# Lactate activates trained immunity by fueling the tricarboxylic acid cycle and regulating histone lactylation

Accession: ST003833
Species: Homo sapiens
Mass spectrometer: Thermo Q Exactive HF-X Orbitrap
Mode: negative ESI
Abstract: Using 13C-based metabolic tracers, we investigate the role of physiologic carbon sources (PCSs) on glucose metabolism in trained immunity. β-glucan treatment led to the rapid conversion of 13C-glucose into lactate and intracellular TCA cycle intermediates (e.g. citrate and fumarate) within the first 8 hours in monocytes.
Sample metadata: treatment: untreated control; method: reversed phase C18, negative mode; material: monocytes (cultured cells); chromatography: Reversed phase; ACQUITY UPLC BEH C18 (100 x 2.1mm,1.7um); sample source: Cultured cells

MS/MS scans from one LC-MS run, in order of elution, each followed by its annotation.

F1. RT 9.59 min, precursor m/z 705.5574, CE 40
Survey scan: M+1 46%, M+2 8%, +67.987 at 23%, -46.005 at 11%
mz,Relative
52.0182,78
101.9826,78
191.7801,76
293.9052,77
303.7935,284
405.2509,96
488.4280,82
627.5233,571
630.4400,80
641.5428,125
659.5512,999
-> Not annotated.

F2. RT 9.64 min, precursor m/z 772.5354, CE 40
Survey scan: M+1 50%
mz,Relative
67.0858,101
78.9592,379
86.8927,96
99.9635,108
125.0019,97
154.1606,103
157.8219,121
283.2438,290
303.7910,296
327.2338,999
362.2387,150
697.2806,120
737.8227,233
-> Likely formula C45H76NO7P ([M-H]-, ion C45H75NO7P-). Class: Glycerophospholipids.
Assigned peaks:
- m/z 327.2338 C22H31O2-
- m/z 283.2438 C21H31-
- m/z 154.1606 C10H20N-
- m/z 125.0019 C2H6O4P-
- m/z 78.9592 O3P-

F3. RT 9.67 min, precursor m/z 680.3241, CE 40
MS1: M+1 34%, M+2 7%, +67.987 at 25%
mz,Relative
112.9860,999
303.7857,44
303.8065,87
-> Unassigned.

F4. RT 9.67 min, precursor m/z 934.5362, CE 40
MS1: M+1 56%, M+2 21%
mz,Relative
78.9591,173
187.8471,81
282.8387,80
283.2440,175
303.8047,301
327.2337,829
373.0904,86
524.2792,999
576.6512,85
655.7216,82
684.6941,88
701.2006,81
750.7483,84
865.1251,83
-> No confident match or formula.

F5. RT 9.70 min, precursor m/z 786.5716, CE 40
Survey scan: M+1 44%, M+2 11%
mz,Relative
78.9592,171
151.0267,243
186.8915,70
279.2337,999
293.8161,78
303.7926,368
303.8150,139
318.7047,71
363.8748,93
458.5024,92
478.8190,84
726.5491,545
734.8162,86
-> No annotation.

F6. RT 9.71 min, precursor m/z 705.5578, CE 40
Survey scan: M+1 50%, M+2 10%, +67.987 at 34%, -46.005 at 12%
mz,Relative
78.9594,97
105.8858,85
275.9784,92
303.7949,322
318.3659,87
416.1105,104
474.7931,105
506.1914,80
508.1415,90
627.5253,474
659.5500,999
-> Not annotated.

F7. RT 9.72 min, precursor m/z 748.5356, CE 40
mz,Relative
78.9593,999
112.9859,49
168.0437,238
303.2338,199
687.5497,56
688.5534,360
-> Lipid PE O-38:6 (C43H76NO7P, [M-H]-); chains and positions are not fixed.
Assigned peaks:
- m/z 303.2338 C20H31O2-
- m/z 168.0437 C4H11NO4P-
- m/z 78.9593 O3P-

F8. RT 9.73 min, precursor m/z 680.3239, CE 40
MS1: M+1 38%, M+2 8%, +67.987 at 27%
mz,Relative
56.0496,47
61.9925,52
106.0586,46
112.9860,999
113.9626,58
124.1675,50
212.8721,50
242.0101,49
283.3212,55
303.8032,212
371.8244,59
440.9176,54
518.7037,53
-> No confident match or formula.

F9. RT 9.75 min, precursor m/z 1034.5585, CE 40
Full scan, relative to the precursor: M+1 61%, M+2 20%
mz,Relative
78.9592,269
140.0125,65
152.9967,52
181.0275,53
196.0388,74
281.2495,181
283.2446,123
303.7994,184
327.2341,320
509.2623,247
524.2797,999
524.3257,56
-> No annotation.

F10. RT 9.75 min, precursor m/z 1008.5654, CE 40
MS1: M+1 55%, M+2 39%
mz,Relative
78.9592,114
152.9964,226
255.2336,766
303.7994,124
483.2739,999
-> No confident match or formula.

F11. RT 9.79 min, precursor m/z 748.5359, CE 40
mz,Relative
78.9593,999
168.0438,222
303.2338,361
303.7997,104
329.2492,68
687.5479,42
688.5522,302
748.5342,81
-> Lipid PE O-38:6 (C43H76NO7P, [M-H]-); chains and positions are not fixed.
Assigned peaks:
- m/z 748.5342 C43H75NO7P- precursor
- m/z 329.2492 C22H33O2-
- m/z 303.2338 C20H31O2-
- m/z 168.0438 C4H11NO4P-
- m/z 78.9593 O3P-

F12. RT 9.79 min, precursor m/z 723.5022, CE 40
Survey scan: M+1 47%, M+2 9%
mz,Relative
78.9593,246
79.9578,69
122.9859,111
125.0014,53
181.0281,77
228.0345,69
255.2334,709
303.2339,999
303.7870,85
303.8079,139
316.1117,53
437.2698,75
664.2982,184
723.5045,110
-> Likely formula C41H73O8P ([M-H]-, ion C41H72O8P-). Class: Glycerophospholipids.
Assigned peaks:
- m/z 723.5045 C41H72O8P- precursor
- m/z 437.2698 C21H42O7P-
- m/z 303.2339 C20H31O2-
- m/z 255.2334 C16H31O2-
- m/z 181.0281 C5H10O5P-
- m/z 125.0014 C2H6O4P-
- m/z 122.9859 C2H4O4P-
- m/z 78.9593 O3P-
Chance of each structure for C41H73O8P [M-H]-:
- CCCCCC=CCC=CCC=CCC=CCCCC(=O)OC(COC(=O)CCCCCCCCCCCCCCC)COP(=O)(O)OCC (45%)
- CCC=CCC=CCC=CCCCCCCCC(=O)OC(COC(=O)CCCCCCCC=CCCCCCCCC)COP(=O)(O)OCC (12%)
- other (43%)
